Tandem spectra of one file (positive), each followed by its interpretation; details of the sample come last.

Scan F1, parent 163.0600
<55.018, 8.8> "C3H3O+" | <55.935, 4.0> | <57.034, 20.5> "C3H5O+" | <59.050, 7.3> "C3H7O+" | <61.029, 3.7> | <69.034, 57.4> "C4H5O+ (loss of C2H6O4)" | <71.049, 19.6> "C4H7O+ (loss of C2H4O4)" | <73.029, 18.8> "C3H5O2+ (loss of C3H6O3)" | <75.044, 8.6> "C3H7O2+ (loss of C3H4O3)" | <81.034, 11.4> "C5H5O+ (loss of CH6O4)" | <83.013, 21.8> "C4H3O2+ (loss of C2H8O3)" | <83.049, 21.7> "C5H7O+ (loss of CH4O4)" | <84.960, 64.3> | <85.029, 61.5> "C4H5O2+ (loss of C2H6O3)" | <87.044, 17.7> "C4H7O2+ (loss of C2H4O3)" | <97.029, 14.4> "C5H5O2+ (loss of CH6O3)" | <99.044, 45.0> "C5H7O2+ (loss of CH2O2 + H2O)" | <101.023, 7.9> "C4H5O3+ (loss of C2H6O2)" | <102.970, 12.7> | <105.033, 8.5> | <113.019, 7.0> | <117.055, 100.0> "C5H9O3+ (loss of CH2O2)" | <118.967, 8.8> | <119.018, 3.8> | <119.975, 10.0> | <120.981, 7.1> | <122.019, 10.8> | <127.039, 18.5> "C6H7O3+ (loss of 2 H2O)" | <128.951, 30.8> | <134.081, 8.9> | <135.007, 3.6> | <140.030, 7.2> | <145.049, 6.4> "C6H9O4+ (loss of H2O)" | <146.961, 24.8> | <149.941, 7.1> | <150.014, 13.5>
ID: The ion is C6H11O5+. RT 0.3 min.

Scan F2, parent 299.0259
<65.039, 9.1> "C5H5+" | <87.044, 15.7> "C4H7O2+" | <93.034, 11.8> "C6H5O+" | <108.044, 4.9> "C6H6NO+" | <116.028, 20.1> "C3H6N3S+" | <120.044, 20.8> "C7H6NO+" | <136.039, 24.2> "C7H6NO2+" | <138.055, 10.0> "C7H8NO2+" | <148.051, 23.1> "C7H6N3O+" | <184.006, 100.0> "C7H6NO3S+" | <185.009, 3.2> | <299.026, 45.7> "C10H11N4O3S2+ precursor"
ID: Likely formula C10H10N4O3S2 ([M+H]+, ion C10H11N4O3S2+). Class: Benzene and substituted derivatives. RT 2.1 min.
Structure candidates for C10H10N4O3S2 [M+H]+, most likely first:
  Cc1nnc(NS(=O)(=O)c2ccc(NC=O)cc2)s1 (in silico), p=0.22
  none of these, p=0.78

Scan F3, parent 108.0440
<53.039, 10.6> "C4H5+ (loss of C2HNO)" | <56.965, 3.3> | <79.018, 1.9> | <80.050, 54.4> "C5H6N+ (loss of CO)" | <81.034, 29.0> "C5H5O+ (loss of HCN)" | <85.007, 2.2> | <86.006, 10.5> | <88.004, 3.3> | <88.023, 1.8> | <97.009, 1.8> | <108.044, 100.0> "C6H6NO+ precursor"
ID: The ion is C6H6NO+. May be an in-source fragment. RT 1.9 min.

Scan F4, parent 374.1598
<89.060, 3.0> | <228.102, 8.1> "C14H14NO2+" | <238.086, 8.0> "C15H12NO2+" | <282.076, 20.4> | <296.091, 100.0> "C17H14NO4+ (loss of C3H10O2)" | <297.095, 8.5> | <310.107, 57.2> "C18H16NO4+ (loss of C2H8O2)" | <311.110, 4.8> | <328.118, 4.3> "C18H18NO5+ (loss of C2H6O)" | <342.134, 17.9> "C19H20NO5+ (loss of CH4O)" | <374.160, 29.9> "C20H24NO6+ precursor"
ID: Likely formula C20H23NO6 ([M+H]+, ion C20H24NO6+). RT 2.2 min.

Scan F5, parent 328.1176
<73.029, 8.5> "C3H5O2+" | <89.060, 51.8> | <133.086, 27.2> | <177.112, 5.8> | <210.055, 5.5> "C13H8NO2+" | <210.091, 3.6> | <212.107, 4.6> "C14H14NO+" | <238.086, 70.9> "C15H12NO2+ (loss of C3H6O3)" | <239.090, 3.8> | <256.096, 4.3> "C15H14NO3+ (loss of C3H4O2)" | <282.076, 50.8> "C16H12NO4+ (loss of C2H6O)" | <283.175, 9.9> | <284.127, 18.3> "C17H18NO3+ (loss of CO2)" | <310.107, 100.0> "C18H16NO4+ (loss of H2O)" | <311.110, 6.9> | <328.117, 49.4> "C18H18NO5+ precursor"
ID: Likely formula C18H17NO5 ([M+H]+, ion C18H18NO5+). RT 1.8 min.

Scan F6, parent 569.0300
<92.049, 8.0> "C6H6N+" | <108.044, 18.4> "C6H6NO+" | <156.011, 100.0> | <285.020, 69.0> | <286.024, 3.9>
ID: The ion is C20H19Cl2N8O4S2+. Class: Benzene and substituted derivatives. RT 2.2 min.

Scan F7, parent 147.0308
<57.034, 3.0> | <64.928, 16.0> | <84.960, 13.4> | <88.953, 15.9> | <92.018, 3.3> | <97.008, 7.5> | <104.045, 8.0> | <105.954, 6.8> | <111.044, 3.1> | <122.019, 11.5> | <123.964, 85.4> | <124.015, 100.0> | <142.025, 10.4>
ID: Not annotated. RT 2.6 min.

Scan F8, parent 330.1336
<80.948, 7.5> | <89.060, 9.1> | <284.091, 100.0> "C16H14NO4+ (loss of C2H6O)" | <285.095, 8.2> | <301.090, 42.5> | <302.102, 84.2> "C16H16NO5+ (loss of C2H4)" | <303.105, 6.6>
ID: Likely formula C18H19NO5 ([M+H]+, ion C18H20NO5+). RT 3.1 min.

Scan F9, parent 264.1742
<73.029, 4.5> | <80.948, 7.5> | <87.044, 51.4> | <91.054, 91.8> "C7H7+" | <102.971, 4.2> | <105.070, 53.2> "C8H9+" | <117.070, 48.6> "C9H9+" | <155.085, 10.7> "C12H11+" | <178.078, 6.9> | <179.086, 6.2> "C14H11+ (loss of C5H11N)" | <191.086, 22.3> "C15H11+ (loss of C4H11N)" | <205.101, 10.4> "C16H13+ (loss of C3H9N)" | <218.109, 17.2> "C17H14+•" | <219.176, 5.1> | <222.899, 20.1> | <233.133, 81.5> "C18H17+ (loss of CH5N)" | <240.910, 35.6> | <264.175, 100.0> "C19H22N+ precursor"
ID: The ion is C19H22N+. Class: Dibenzocycloheptenes. RT 3.0 min.

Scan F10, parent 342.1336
<87.044, 32.7> "C4H7O2+" | <89.060, 4.2> | <131.070, 6.5> "C6H11O3+" | <238.086, 18.2> "C15H12NO2+" | <282.076, 29.8> "C16H12NO4+ (loss of C3H8O)" | <296.091, 36.3> "C17H14NO4+ (loss of C2H6O)" | <310.107, 100.0> "C18H16NO4+ (loss of CH4O)" | <311.110, 10.5> | <342.133, 13.8> "C19H20NO5+ precursor"
ID: Best ion formula, uncertain: C19H20NO5+. RT 2.3 min.

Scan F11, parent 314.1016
<238.086, 30.1> "C15H12NO2+ (loss of C2H4O3)" | <270.112, 10.8> "C16H16NO3+ (loss of CO2)" | <282.076, 8.4> "C16H12NO4+ (loss of CH4O)" | <296.091, 100.0> "C17H14NO4+ (loss of H2O)" | <297.094, 9.9> | <314.102, 31.2> "C17H16NO5+ precursor"
ID: Likely formula C17H15NO5 ([M+H]+, ion C17H16NO5+). RT 1.5 min.

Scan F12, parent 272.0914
<144.080, 6.5> "C10H10N+" | <156.012, 2.3> | <160.111, 6.6> | <172.075, 7.2> "C11H10NO+" | <172.112, 22.9> "C12H14N+ (loss of C3O4)" | <176.070, 4.3> "C10H10NO2+ (loss of C5H4O2)" | <176.107, 6.6> | <188.070, 4.5> "C11H10NO2+ (loss of C4H4O2)" | <188.107, 19.3> "C12H14NO+ (loss of C3O3)" | <200.107, 72.7> "C13H14NO+ (loss of C2O3)" | <201.109, 5.1> | <202.087, 7.6> "C12H12NO2+ (loss of C3H2O2)" | <204.102, 12.1> | <216.102, 8.4> "C13H14NO2+ (loss of C2O2)" | <228.102, 64.1> "C14H14NO2+ (loss of CO2)" | <229.105, 2.2> | <244.097, 22.1> "C14H14NO3+ (loss of CO)" | <254.082, 4.3> "C15H12NO3+ (loss of H2O)" | <272.091, 100.0> "C15H14NO4+ precursor"
ID: The ion is C15H14NO4+. RT 3.0 min.

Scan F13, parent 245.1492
<84.960, 9.1> | <126.091, 30.4> "C7H12NO+" | <154.086, 100.0> "C8H12NO2+ (loss of C3H9NO2)" | <182.082, 7.8> "C9H12NO3+ (loss of C2H9NO)" | <200.092, 67.2> "C9H14NO4+ (loss of C2H7N)" | <222.900, 8.8> | <228.123, 3.3> | <240.909, 16.1>
ID: The ion is C11H21N2O4+. RT 0.6 min.

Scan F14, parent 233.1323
<91.054, 45.4> "C7H7+" | <92.058, 1.4> | <105.070, 23.8> "C8H9+" | <117.070, 18.1> "C9H9+" | <129.070, 2.4> "C10H9+" | <141.070, 1.5> | <155.086, 8.6> "C12H11+ (loss of C6H6)" | <178.078, 3.5> | <191.086, 13.2> "C15H11+ (loss of C3H6)" | <192.091, 1.6> | <203.086, 2.3> "C16H11+ (loss of C2H6)" | <204.094, 4.1> | <205.101, 11.3> "C16H13+ (loss of C2H4)" | <218.109, 14.0> "C17H14+•" | <233.133, 100.0> "C18H17+ precursor"
ID: The ion is C18H17+. RT 3.0 min.

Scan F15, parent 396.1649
<51.038, 4.6> | <74.900, 5.8> | <80.948, 10.8> | <82.945, 6.4> | <87.044, 9.7> "C4H7O2+" | <176.107, 12.3> "C11H14NO+" | <178.086, 30.8> "C10H12NO2+" | <186.091, 56.0> "C12H12NO+" | <194.117, 8.0> "C11H16NO2+" | <204.102, 62.5> "C12H14NO2+" | <205.108, 8.6> | <222.112, 14.1> "C12H16NO3+" | <228.102, 7.4> "C14H14NO2+" | <232.096, 6.8> "C13H14NO3+" | <250.107, 26.3> "C13H16NO4+" | <256.098, 7.9> | <300.087, 25.8> "C16H14NO5+ (loss of C3H12O3)" | <318.132, 9.7> | <332.112, 12.3> "C17H18NO6+ (loss of C2H8O2)" | <332.150, 10.4> "C18H22NO5+ (loss of CH2O2 + H2O)" | <346.129, 11.3> "C18H20NO6+ (loss of CH6O2)" | <350.159, 52.5> "C18H24NO6+ (loss of CH2O2)" | <368.169, 100.0> "C18H26NO7+ (loss of CO)" | <378.152, 7.1> | <396.169, 10.0> "C19H26NO8+ precursor"
ID: Likely formula C19H25NO8 ([M+H]+, ion C19H26NO8+). RT 2.4 min.

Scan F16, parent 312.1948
<58.066, 100.0> "C3H8N+" | <73.029, 12.8> "C3H5O2+" | <80.948, 3.0> | <89.060, 15.8> | <133.086, 8.1> | <294.185, 4.6> "C20H24NO+ (loss of H2O)" | <312.195, 21.9> "C20H26NO2+ precursor"
ID: Likely formula C20H25NO2 ([M+H]+, ion C20H26NO2+). RT 2.5 min.

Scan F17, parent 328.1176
<73.029, 10.8> "C3H5O2+" | <89.060, 46.3> | <133.086, 25.2> | <177.112, 4.6> | <282.076, 10.5> "C16H12NO4+ (loss of C2H6O)" | <283.175, 9.9> | <300.086, 100.0> "C16H14NO5+ (loss of C2H4)" | <301.090, 7.3>
ID: Best ion formula, uncertain: C18H18NO5+. RT 3.1 min.

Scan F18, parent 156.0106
<65.039, 22.2> "C5H5+ (loss of CHNO2S)" | <68.050, 17.1> "C4H6N+ (loss of C2O2S)" | <72.937, 10.0> | <74.931, 8.4> | <79.018, 3.0> | <90.948, 3.8> | <92.049, 74.7> "C6H6N+ (loss of O2S)" | <93.053, 3.1> | <108.044, 100.0> "C6H6NO+ (loss of OS)" | <109.048, 3.3> | <110.060, 38.8> | <113.964, 16.9> "C3NO2S+ (loss of C3H6)" | <131.974, 8.7> | <156.011, 7.8> "C6H6NO2S+ precursor"
ID: Sulfanilic acid, Nc1ccc(S(=O)(=O)O)cc1; C6H7NO3S, [M+H-H2O]+. No standard was run. Class: Benzene and substituted derivatives. RT 1.9 min.
Structure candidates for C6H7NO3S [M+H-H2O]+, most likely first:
  Sulfanilic acid, Nc1ccc(S(=O)(=O)O)cc1, p=0.97
  none of these, p=0.03

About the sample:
Instrument: Q Exactive
Study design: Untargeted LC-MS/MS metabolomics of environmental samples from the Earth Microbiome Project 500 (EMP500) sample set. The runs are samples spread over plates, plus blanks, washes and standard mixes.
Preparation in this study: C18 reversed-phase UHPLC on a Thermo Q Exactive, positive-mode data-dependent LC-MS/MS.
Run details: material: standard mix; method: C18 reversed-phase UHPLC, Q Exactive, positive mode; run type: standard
Title: EMP 500 Metabolomics
Accession: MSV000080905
